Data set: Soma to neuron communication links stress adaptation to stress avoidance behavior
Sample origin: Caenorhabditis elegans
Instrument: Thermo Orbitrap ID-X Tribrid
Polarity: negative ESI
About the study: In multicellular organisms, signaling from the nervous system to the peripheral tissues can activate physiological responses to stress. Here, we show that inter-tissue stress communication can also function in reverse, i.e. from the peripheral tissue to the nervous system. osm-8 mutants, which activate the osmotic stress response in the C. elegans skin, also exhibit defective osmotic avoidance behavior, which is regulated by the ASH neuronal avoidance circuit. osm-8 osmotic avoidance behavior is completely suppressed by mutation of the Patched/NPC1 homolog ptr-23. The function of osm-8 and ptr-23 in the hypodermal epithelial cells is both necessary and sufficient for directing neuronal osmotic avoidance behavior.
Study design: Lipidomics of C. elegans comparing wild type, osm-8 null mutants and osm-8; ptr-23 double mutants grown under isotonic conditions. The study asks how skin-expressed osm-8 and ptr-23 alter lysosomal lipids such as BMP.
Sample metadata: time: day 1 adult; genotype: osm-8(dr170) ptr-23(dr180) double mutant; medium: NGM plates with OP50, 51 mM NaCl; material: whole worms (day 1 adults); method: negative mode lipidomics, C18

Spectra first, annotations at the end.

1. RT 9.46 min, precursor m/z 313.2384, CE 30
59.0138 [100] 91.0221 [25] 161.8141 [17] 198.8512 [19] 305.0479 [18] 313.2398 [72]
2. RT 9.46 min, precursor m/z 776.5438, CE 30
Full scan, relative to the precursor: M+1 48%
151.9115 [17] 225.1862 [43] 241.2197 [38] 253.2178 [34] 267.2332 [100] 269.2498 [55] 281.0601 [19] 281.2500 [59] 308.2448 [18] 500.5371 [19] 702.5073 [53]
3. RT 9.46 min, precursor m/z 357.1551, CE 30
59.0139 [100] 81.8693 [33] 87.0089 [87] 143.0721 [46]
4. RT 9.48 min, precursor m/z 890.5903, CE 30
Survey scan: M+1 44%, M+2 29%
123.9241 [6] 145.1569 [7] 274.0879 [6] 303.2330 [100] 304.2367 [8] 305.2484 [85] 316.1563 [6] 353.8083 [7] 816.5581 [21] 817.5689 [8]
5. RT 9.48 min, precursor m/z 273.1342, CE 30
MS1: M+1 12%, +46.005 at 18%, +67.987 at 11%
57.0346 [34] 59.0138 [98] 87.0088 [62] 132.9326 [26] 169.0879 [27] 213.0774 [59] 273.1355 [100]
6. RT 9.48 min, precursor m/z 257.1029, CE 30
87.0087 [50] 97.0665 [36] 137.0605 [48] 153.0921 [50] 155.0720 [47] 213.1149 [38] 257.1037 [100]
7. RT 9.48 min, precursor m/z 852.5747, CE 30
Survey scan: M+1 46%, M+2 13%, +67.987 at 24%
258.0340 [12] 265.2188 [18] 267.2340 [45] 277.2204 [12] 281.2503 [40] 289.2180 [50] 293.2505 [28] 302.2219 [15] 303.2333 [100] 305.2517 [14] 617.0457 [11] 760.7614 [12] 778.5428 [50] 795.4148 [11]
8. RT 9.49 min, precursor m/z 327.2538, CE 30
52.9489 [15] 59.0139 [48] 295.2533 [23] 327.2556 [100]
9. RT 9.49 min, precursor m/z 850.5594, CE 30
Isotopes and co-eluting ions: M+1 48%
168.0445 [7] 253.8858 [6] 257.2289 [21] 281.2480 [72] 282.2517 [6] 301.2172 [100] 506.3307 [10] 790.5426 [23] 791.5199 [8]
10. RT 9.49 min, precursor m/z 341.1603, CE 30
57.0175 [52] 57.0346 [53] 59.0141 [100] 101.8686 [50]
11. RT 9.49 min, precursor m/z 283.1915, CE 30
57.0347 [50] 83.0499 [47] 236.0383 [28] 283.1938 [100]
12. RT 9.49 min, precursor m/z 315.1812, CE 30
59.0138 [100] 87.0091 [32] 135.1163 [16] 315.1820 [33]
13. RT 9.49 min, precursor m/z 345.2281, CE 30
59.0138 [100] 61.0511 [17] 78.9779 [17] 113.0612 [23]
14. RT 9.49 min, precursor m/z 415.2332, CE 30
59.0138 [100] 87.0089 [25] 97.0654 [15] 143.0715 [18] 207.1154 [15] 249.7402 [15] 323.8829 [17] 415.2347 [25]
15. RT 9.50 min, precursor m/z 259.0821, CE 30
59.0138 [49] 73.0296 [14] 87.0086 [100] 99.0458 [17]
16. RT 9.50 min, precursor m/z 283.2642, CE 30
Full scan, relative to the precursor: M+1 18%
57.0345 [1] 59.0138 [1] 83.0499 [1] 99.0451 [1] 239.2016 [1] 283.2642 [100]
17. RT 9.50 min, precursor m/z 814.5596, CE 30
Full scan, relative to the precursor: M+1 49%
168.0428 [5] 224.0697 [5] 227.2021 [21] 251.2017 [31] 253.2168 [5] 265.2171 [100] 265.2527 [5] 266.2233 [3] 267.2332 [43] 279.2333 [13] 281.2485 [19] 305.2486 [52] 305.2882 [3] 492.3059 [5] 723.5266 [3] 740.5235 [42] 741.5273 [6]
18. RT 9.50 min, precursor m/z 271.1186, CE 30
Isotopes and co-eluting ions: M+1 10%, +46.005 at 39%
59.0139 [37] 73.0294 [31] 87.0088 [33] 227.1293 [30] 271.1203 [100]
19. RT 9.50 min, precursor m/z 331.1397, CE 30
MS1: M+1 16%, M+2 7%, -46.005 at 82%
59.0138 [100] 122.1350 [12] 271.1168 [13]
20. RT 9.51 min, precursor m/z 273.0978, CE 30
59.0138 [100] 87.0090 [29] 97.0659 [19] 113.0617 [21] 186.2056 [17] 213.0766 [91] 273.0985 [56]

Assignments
1 (313.2384): Composition C18H33O4-; not identified further.
Annotated peaks: 59.0138 C2H3O2-; 313.2398 C18H33O4- precursor
2 (776.5438): Lipid: PC 14:1_17:0 (C39H76NO8P, [M+CH3COO]-). Double-bond positions are not determined.
Annotated peaks: 225.1862 C14H25O2-; 253.2178 C16H29O2-; 267.2332 C17H31O2-; 308.2448 C15H34NO5-; 702.5073 C38H73NO8P- (loss of C3H6O2)
3 (357.1551): Composition C17H25O8-; not identified further.
Annotated peaks: 59.0139 C2H3O2-; 87.0089 C3H3O3-; 143.0721 C7H11O3-
4 (890.5903): Lipid: PC 20:3_20:4 (C48H82NO8P, [M+CH3COO]-). Chain lengths come from the fragments; sn-positions and double-bond positions are open.
Annotated peaks: 274.0879 C18H12NO2-; 303.2330 C20H31O2-; 305.2484 C20H33O2-; 316.1563 C18H22NO4-
5 (273.1342): Composition C13H21O6-; not identified further.
Annotated peaks: 57.0346 C3H5O-; 59.0138 C2H3O2-; 87.0088 C3H3O3-; 169.0879 C9H13O3-; 213.0774 C10H13O5- (loss of C3H8O); 273.1355 C13H21O6- precursor
6 (257.1029): Composition C12H17O6-; not identified further.
Annotated peaks: 87.0087 C3H3O3-; 97.0665 C6H9O-; 137.0605 C8H9O2-; 153.0921 C9H13O2-; 155.0720 C8H11O3-; 257.1037 C12H17O6- precursor
7 (852.5747): phosphatidylcholine; PC 37:5; C45H80NO8P; [M+CH3COO]-. Only the total of carbons and double bonds is known.
Annotated peaks: 289.2180 C19H29O2-; 303.2333 C20H31O2-
8 (327.2538): Composition C19H35O4-; not identified further.
Annotated peaks: 59.0139 C2H3O2-; 327.2556 C19H35O4- precursor
9 (850.5594): [M+HCOO]- of PC 18:1_20:5, C46H80NO8P (rule-based lipid annotation).
Annotated peaks: 168.0445 C11H6NO-; 281.2480 C18H33O2-; 301.2172 C20H29O2-
10 (341.1603): Composition C17H25O7-; not identified further.
Annotated peaks: 57.0346 C3H5O-; 59.0141 C2H3O2-
11 (283.1915): Composition C16H27O4-; not identified further.
Annotated peaks: 57.0347 C3H5O-; 83.0499 C5H7O-; 283.1938 C16H27O4- precursor
12 (315.1812): Composition C16H27O6-; not identified further.
Annotated peaks: 59.0138 C2H3O2-; 87.0091 C3H3O3-; 315.1820 C16H27O6- precursor
13 (345.2281): Composition C18H33O6-; not identified further.
Annotated peaks: 59.0138 C2H3O2-; 113.0612 C6H9O2-
14 (415.2332): Composition C21H35O8-; not identified further.
Annotated peaks: 59.0138 C2H3O2-; 87.0089 C3H3O3-; 97.0654 C6H9O-; 143.0715 C7H11O3-; 415.2347 C21H35O8- precursor
15 (259.0821): Composition C11H15O7-; not identified further.
Annotated peaks: 59.0138 C2H3O2-; 73.0296 C3H5O2-; 87.0086 C3H3O3-; 99.0458 C5H7O2-
16 (283.2642): Composition C18H35O2-; not identified further. Likely class: Fatty Acyls. May be an in-source fragment.
Annotated peaks: 57.0345 C3H5O-; 59.0138 C2H3O2-; 83.0499 C5H7O-; 99.0451 C5H7O2-; 239.2016 C15H27O2- (loss of C3H8); 283.2642 C18H35O2- precursor
17 (814.5596): PC 34:3, C42H78NO8P, [M+CH3COO]-; phosphatidylcholine by its class-specific fragments.
Annotated peaks: 168.0428 C4H11NO4P-; 224.0697 C7H15NO5P-; 227.2021 C14H27O2-; 251.2017 C16H27O2-; 253.2168 C16H29O2-; 265.2171 C17H29O2-; 265.2527 C18H33O-; 267.2332 C17H31O2-; 279.2333 C18H31O2-; 281.2485 C18H33O2-; 305.2486 C20H33O2-; 740.5235 C41H75NO8P- (loss of C3H6O2)
18 (271.1186): Composition C13H19O6-; not identified further.
Annotated peaks: 59.0139 C2H3O2-; 73.0294 C3H5O2-; 87.0088 C3H3O3-; 227.1293 C12H19O4- (loss of CO2); 271.1203 C13H19O6- precursor
19 (331.1397): Composition C15H23O8-; not identified further.
Annotated peaks: 59.0138 C2H3O2-
20 (273.0978): Composition C12H17O7-; not identified further.
Annotated peaks: 59.0138 C2H3O2-; 87.0090 C3H3O3-; 97.0659 C6H9O-; 113.0617 C6H9O2-; 213.0766 C10H13O5- (loss of C2H4O2); 273.0985 C12H17O7- precursor
